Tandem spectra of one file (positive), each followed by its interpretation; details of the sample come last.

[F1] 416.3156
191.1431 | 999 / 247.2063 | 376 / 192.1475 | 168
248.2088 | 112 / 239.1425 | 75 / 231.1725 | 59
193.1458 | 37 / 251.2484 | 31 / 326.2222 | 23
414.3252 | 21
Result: The ion is C26H42NO3+. Eluted at 8.5 min.
Assigned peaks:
  191.1431: C13H19O+
  247.2063: C17H27O+

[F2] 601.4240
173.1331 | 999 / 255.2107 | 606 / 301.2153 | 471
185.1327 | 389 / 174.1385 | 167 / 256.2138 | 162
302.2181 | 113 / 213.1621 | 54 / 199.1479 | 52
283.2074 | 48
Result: The ion is C40H57O4+. Class: Prenol lipids. Eluted at 7.2 min.
Structure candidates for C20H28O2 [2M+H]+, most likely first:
  dehydroabietic acid, CC(C)c1ccc2c(c1)CCC1C(C)(C(=O)O)CCCC21C (0.30)
  CC(C)c1ccc2c(c1)CCC1C2(C)CCC(O)C1(C)C=O (0.06)
  CC(C)c1ccc2c(c1)CCC1C(C)(OC=O)CCCC21C (0.04)
  something else (0.60)
Assigned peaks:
  173.1331: C13H17+
  185.1327: C14H17+
  199.1479: C15H19+
  255.2107: C19H27+
  301.2153: C20H29O2+

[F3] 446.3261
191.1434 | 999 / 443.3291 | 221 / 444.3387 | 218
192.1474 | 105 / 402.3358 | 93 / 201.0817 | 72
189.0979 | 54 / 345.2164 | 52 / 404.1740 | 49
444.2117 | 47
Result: The ion is C27H44NO4+. Eluted at 7.5 min.
Assigned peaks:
  191.1434: C13H19O+
  402.3358: C26H44NO2+ loss of CO2

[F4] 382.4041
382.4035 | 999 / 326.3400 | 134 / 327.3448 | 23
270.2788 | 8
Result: Likely formula C25H51NO ([M+H]+, ion C25H52NO+). Eluted at 10.5 min.
Assigned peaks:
  270.2788: C17H36NO+
  326.3400: C21H44NO+ loss of C4H8
  382.4035: C25H52NO+ precursor

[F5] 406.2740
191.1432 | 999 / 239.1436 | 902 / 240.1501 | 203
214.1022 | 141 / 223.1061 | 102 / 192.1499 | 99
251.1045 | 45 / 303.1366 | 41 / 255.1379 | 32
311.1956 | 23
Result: Likely formula C27H32O2 ([M+NH4]+, ion C27H36NO2+). Eluted at 7.4 min.
Assigned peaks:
  191.1432: C13H19O+
  239.1436: C17H19O+
  240.1501: C17H20O+•

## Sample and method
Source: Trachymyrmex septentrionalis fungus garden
Acquired on: maXis
This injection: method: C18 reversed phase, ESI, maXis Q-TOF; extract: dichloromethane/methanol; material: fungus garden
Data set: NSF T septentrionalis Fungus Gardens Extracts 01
